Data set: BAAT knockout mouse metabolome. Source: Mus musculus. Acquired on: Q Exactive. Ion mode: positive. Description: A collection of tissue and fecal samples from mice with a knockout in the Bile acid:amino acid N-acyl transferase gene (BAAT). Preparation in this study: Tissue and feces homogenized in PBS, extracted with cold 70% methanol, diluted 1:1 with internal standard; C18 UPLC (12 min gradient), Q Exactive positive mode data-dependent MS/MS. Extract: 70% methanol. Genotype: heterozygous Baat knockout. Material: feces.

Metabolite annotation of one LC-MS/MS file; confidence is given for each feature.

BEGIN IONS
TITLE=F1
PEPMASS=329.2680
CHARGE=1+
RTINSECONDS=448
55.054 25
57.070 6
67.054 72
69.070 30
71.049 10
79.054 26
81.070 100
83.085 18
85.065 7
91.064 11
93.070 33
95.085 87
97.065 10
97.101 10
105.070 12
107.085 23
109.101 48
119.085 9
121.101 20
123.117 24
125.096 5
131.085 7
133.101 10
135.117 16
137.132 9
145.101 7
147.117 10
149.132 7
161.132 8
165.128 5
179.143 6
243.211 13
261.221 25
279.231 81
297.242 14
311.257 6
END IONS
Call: C19H37O4+; most likely C19H36O4 as [M+H]+. No structure assigned.
Assigned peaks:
  55.054 C4H7+
  57.070 C4H9+
  67.054 C5H7+
  69.070 C5H9+
  71.049 C4H7O+
  79.054 C6H7+
  81.070 C6H9+
  83.085 C6H11+
  85.065 C5H9O+
  93.070 C7H9+
  95.085 C7H11+
  97.065 C6H9O+
  97.101 C7H13+
  105.070 C8H9+
  107.085 C8H11+
  109.101 C8H13+
  119.085 C9H11+
  121.101 C9H13+
  123.117 C9H15+
  125.096 C8H13O+
  131.085 C10H11+
  133.101 C10H13+
  135.117 C10H15+
  137.132 C10H17+
  145.101 C11H13+
  147.117 C11H15+
  149.132 C11H17+
  161.132 C12H17+
  165.128 C11H17O+
  179.143 C12H19O+
  243.211 C18H27+ (CH10O4 lost)
  261.221 C18H29O+ (CH8O3 lost)
  279.231 C18H31O2+ (CH6O2 lost)
  297.242 C18H33O3+ (CH4O lost)
  311.257 C19H35O3+ (H2O lost)

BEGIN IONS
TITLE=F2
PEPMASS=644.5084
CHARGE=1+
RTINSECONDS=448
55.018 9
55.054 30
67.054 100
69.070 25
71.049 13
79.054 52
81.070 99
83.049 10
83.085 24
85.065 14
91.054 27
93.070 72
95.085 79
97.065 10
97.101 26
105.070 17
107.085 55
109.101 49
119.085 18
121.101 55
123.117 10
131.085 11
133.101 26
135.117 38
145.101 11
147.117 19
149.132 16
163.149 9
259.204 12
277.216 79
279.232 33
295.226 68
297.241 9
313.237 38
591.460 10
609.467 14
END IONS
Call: C36H70NO8+; most likely C36H66O8 as [M+NH4]+. No structure assigned.
Assigned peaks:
  55.018 C3H3O+
  55.054 C4H7+
  67.054 C5H7+
  69.070 C5H9+
  71.049 C4H7O+
  79.054 C6H7+
  81.070 C6H9+
  83.049 C5H7O+
  83.085 C6H11+
  85.065 C5H9O+
  91.054 C7H7+
  93.070 C7H9+
  95.085 C7H11+
  97.065 C6H9O+
  97.101 C7H13+
  105.070 C8H9+
  107.085 C8H11+
  109.101 C8H13+
  119.085 C9H11+
  121.101 C9H13+
  123.117 C9H15+
  131.085 C10H11+
  133.101 C10H13+
  135.117 C10H15+
  145.101 C11H13+
  147.117 C11H15+
  149.132 C11H17+
  163.149 C12H19+
  259.204 C18H27O+
  277.216 C18H29O2+
  279.232 C18H31O2+
  295.226 C18H31O3+
  297.241 C18H33O3+
  313.237 C18H33O4+
  591.460 C36H63O6+ (2 H2O + NH3 lost)

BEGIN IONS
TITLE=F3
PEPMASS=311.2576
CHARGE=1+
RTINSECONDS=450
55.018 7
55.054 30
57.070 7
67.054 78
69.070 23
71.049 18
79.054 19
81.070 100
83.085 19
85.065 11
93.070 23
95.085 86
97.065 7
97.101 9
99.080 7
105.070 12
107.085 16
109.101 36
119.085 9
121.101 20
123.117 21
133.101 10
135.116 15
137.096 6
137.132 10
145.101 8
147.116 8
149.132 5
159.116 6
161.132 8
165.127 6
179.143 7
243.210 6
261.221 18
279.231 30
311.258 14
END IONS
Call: Ion formula C19H35O3+; adduct and structure open. Likely class: Fatty Acyls.
Assigned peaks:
  55.018 C3H3O+
  55.054 C4H7+
  57.070 C4H9+
  67.054 C5H7+
  69.070 C5H9+
  71.049 C4H7O+
  79.054 C6H7+
  81.070 C6H9+
  83.085 C6H11+
  85.065 C5H9O+
  93.070 C7H9+
  95.085 C7H11+
  97.065 C6H9O+
  97.101 C7H13+
  99.080 C6H11O+
  105.070 C8H9+
  107.085 C8H11+
  109.101 C8H13+
  119.085 C9H11+
  121.101 C9H13+
  123.117 C9H15+
  133.101 C10H13+
  135.116 C10H15+
  137.096 C9H13O+
  137.132 C10H17+
  145.101 C11H13+
  147.116 C11H15+
  149.132 C11H17+
  159.116 C12H15+
  161.132 C12H17+
  165.127 C11H17O+
  179.143 C12H19O+
  243.210 C18H27+ (CH8O3 lost)
  261.221 C18H29O+ (CH6O2 lost)
  279.231 C18H31O2+ (CH4O lost)
  311.258 precursor

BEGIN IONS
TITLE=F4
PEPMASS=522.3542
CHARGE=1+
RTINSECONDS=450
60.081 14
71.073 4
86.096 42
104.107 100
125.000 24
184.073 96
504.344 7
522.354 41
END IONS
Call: LPC 18:1, C26H52NO7P, [M+H]+; lysophosphatidylcholine by its class-specific fragments.
Assigned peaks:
  60.081 C3H10N+
  86.096 C5H12N+
  104.107 C5H14NO+
  125.000 C2H6O4P+
  184.073 C5H15NO4P+
  504.344 C26H51NO6P+ (H2O lost)
  522.354 precursor

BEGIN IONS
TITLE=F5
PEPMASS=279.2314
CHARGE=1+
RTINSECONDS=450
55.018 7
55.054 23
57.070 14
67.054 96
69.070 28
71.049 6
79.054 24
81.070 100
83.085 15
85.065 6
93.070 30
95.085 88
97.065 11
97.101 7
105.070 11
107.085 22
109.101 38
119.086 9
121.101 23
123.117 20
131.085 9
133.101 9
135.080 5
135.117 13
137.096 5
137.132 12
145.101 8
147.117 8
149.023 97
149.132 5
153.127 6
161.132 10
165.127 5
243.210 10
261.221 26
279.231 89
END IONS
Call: Ion formula C18H31O2+; adduct and structure open. Likely class: Fatty Acyls. Possibly formed in the source.
Assigned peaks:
  55.018 C3H3O+
  55.054 C4H7+
  57.070 C4H9+
  67.054 C5H7+
  69.070 C5H9+
  71.049 C4H7O+
  79.054 C6H7+
  81.070 C6H9+
  83.085 C6H11+
  85.065 C5H9O+
  93.070 C7H9+
  95.085 C7H11+
  97.065 C6H9O+
  97.101 C7H13+
  105.070 C8H9+
  107.085 C8H11+
  109.101 C8H13+
  119.086 C9H11+
  121.101 C9H13+
  123.117 C9H15+
  131.085 C10H11+
  133.101 C10H13+
  135.080 C9H11O+
  135.117 C10H15+
  137.096 C9H13O+
  137.132 C10H17+
  145.101 C11H13+
  147.117 C11H15+
  149.132 C11H17+
  153.127 C10H17O+
  161.132 C12H17+
  165.127 C11H17O+
  243.210 C18H27+ (2 H2O lost)
  261.221 C18H29O+ (H2O lost)
  279.231 precursor
